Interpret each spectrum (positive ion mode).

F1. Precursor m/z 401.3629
59.063 1; 67.056 7; 81.070 4; 85.103 1; 88.077 6; 88.113 6; 89.080 2; 89.113 3; 95.088 1; 100.113 2; 109.102 71 (C8H13+); 121.067 1; 127.113 12; 133.108 1; 145.101 2; 149.097 1; 159.119 1; 175.113 2; 177.127 2; 189.130 1; 201.128 1; 229.152 1; 239.237 5 (C16H31O+); 247.251 1; 271.199 1; 272.150 2; 280.931 2; 318.154 2; 341.092 8; 365.314 3; 365.341 39 (C24H45O2+ (loss of 2 H2O)); 383.350 100 (C24H47O3+ (loss of H2O))
Assignment: Likely formula C24H48O4 ([M+H]+, ion C24H49O4+). Likely class: Fatty Acyls. tR 3.6 min.

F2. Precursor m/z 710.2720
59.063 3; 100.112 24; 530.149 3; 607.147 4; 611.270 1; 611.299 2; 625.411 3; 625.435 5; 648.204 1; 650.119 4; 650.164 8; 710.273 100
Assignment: Unknown. tR 4.0 min.

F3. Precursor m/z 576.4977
81.072 3; 95.087 3; 121.101 2; 137.132 3; 147.116 2; 151.143 2; 163.150 3; 173.140 2; 177.122 3; 187.142 2; 191.141 1; 195.139 2; 199.156 2; 209.150 6; 223.172 4; 243.219 1; 261.226 2; 263.231 2; 265.220 3; 279.232 57 (C18H31O2+); 291.226 3; 347.295 1; 375.324 3; 429.348 1; 435.348 3; 445.364 2; 447.328 2; 447.347 4; 475.377 3; 477.387 2; 489.381 4; 523.454 5 (C36H59O2+ (loss of 2 H2O + NH3)); 541.456 13; 558.450 2; 559.471 100 (C36H63O4+ (loss of NH3)); 576.497 82 (precursor)
Assignment: Likely formula C36H62O4 ([M+NH4]+, ion C36H66NO4+). tR 4.0 min.

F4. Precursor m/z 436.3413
57.071 1; 71.088 2; 100.113 1; 113.134 3; 149.023 68 (C8H5O3+); 167.035 14 (C8H7O4+); 261.147 4; 279.159 12 (C16H23O4+); 337.187 1; 353.205 1; 391.284 66 (C24H39O4+ (loss of C2H7N)); 436.343 100 (precursor)
Assignment: Likely formula C26H42O4 ([M+NH4]+, ion C26H46NO4+). Likely class: Benzene and substituted derivatives. tR 4.0 min.

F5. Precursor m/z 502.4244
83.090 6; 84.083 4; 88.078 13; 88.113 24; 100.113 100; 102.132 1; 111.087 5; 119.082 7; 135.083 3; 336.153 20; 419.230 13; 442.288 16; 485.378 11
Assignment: No confident match or formula. tR 4.2 min.

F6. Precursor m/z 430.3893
88.112 1 (C5H14N+); 98.096 1 (C6H12N+); 100.113 2 (C6H14N+); 116.106 1 (C6H14NO+); 156.138 3 (C9H18NO+); 174.149 12 (C9H20NO2+); 297.280 12 (C19H37O2+); 412.377 2 (C25H50NO3+ (loss of H2O)); 430.389 100 (precursor)
Assignment: Likely formula C25H51NO4 ([M+H]+, ion C25H52NO4+). tR 4.2 min.
Possible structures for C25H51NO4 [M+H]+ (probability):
- CCCCCCCCCCCCCCCC(=O)OC(C)CN(CC(C)O)CC(C)O (in silico), p=0.17
- none of these, p=0.83

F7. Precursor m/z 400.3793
57.072 1; 58.067 1; 74.099 3; 83.085 1; 88.076 21 (C4H10NO+); 88.113 29 (C5H14N+); 89.117 1; 95.084 1; 98.098 3 (C6H12N+); 100.113 6 (C6H14N+); 116.107 7 (C6H14NO+); 121.063 1; 134.117 2 (C6H16NO2+); 165.095 1; 199.073 2; 200.078 1; 241.140 1; 271.154 4; 280.084 1; 283.162 1; 299.156 1; 300.162 4; 301.175 1; 312.323 1; 313.327 5; 325.312 9 (C21H41O2+ (loss of C3H9NO)); 339.984 1; 341.176 1; 355.104 2; 382.309 1; 382.329 1; 383.164 1; 383.229 1; 383.279 4; 400.377 100 (precursor)
Assignment: Likely formula C24H49NO3 ([M+H]+, ion C24H50NO3+). Likely class: Fatty Acyls. tR 4.3 min.
Possible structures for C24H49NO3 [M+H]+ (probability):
- N,N-bis(3-hydroxypropyl)octadecanamide, CCCCCCCCCCCCCCCCCC(=O)N(CCCO)CCCO, p=0.10
- N,N-bis(2-hydroxypropyl)octadecanamide, CCCCCCCCCCCCCCCCCC(=O)N(CC(C)O)CC(C)O, p=0.04
- none of these, p=0.86

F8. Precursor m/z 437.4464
55.057 2; 83.087 8 (C6H11+); 100.113 100 (C6H14N+); 149.022 3; 150.027 1; 350.340 1; 377.293 3; 392.286 3; 437.446 62 (precursor)
Assignment: Likely formula C28H56N2O ([M+H]+, ion C28H57N2O+). tR 4.5 min.

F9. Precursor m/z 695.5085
146.980 1; 512.443 20 (C32H59NNaO2+); 580.536 7; 636.435 32 (C34H64NNaO6P+ (loss of C3H9N)); 695.508 100 (precursor)
Assignment: Lipid SM 32:2;O2 (C37H73N2O6P, [M+Na]+); chains and positions are not fixed. tR 4.5 min.

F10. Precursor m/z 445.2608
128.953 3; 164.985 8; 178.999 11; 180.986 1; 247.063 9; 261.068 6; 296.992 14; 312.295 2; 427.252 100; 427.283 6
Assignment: Unassigned. tR 4.5 min.

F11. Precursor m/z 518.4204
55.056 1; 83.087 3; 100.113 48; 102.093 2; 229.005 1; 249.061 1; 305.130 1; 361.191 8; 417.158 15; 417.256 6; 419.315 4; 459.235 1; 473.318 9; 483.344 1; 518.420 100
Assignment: No confident match or formula. tR 4.6 min.

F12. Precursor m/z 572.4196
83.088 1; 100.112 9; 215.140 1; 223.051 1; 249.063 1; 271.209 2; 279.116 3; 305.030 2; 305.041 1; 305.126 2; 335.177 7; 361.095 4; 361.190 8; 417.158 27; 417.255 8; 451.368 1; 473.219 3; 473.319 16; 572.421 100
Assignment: No confident match or formula. tR 4.6 min.

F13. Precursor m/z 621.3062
57.073 1; 147.117 1; 159.081 1; 175.016 1; 193.041 1; 205.041 1; 213.163 1; 215.143 3 (C15H19O+); 223.052 10 (C11H12O3P+); 241.062 1; 241.195 1; 243.175 2; 244.997 1; 271.206 8 (C19H27O+); 279.115 11 (C15H20O3P+); 297.125 2; 321.029 1; 335.178 12 (C19H28O3P+); 377.092 1; 397.061 4 (C17H19O7P2+); 433.154 4 (C19H31O7P2+); 453.123 17 (C21H27O7P2+); 509.185 49 (C25H35O7P2+); 565.248 35 (C29H43O7P2+ (loss of C4H8)); 619.329 1; 621.309 100 (precursor)
Assignment: Likely formula C33H50O7P2 ([M+H]+, ion C33H51O7P2+). Likely class: Benzene and substituted derivatives. tR 4.6 min.
Possible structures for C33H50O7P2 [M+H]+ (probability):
- CC(C)(C)c1ccc(OP2OCC3(CO2)COP(=O)(Oc2ccc(C(C)(C)C)cc2C(C)(C)C)OC3)c(C(C)(C)C)c1, p=0.30
- CC(C)(C)c1ccc(OP2(=O)OCC3(CO2)COP(=O)(c2ccc(C(C)(C)C)cc2C(C)(C)C)OC3)c(C(C)(C)C)c1 (in silico), p=0.04
- none of these, p=0.66

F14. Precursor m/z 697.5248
146.980 1; 474.465 1; 492.477 1; 514.459 21 (C32H61NNaO2+); 638.450 37 (C34H66NNaO6P+ (loss of C3H9N)); 695.303 1; 697.524 100 (precursor)
Assignment: Lipid SM 32:1;O2 (C37H75N2O6P, [M+Na]+); chains and positions are not fixed. tR 5.0 min.

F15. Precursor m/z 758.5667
184.073 14 (C5H15NO4P+); 515.463 2; 638.462 1; 639.418 1; 639.455 3; 697.530 2; 698.524 19 (C40H75O7P+•); 699.452 1; 700.457 1; 700.486 2; 700.555 1; 706.504 1; 758.567 100 (precursor)
Assignment: PC 34:2, C42H80NO8P, [M+H]+; phosphatidylcholine by its class-specific fragments. Sum composition; the individual chains are not resolved. tR 5.0 min.

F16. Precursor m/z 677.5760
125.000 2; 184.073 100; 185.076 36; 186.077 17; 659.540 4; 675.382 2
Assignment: Not annotated. tR 5.1 min.

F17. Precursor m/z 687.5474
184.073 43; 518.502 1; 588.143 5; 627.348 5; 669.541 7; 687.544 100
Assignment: Unassigned. tR 5.3 min.

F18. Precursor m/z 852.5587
184.074 6; 575.501 100 (C37H67O4+); 723.553 1; 793.490 1; 834.599 14; 835.534 11 (C43H80O13P+ (loss of NH3)); 835.570 3; 852.549 55
Assignment: Level 3: PI 34:2 | C43H79O13P | [M+NH4]+. Sum composition; the individual chains are not resolved. tR 5.3 min.

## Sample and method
Organism: Homo sapiens
Clinical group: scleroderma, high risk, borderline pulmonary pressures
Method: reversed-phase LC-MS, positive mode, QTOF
Treatment: peak exercise
Material: plasma
Project: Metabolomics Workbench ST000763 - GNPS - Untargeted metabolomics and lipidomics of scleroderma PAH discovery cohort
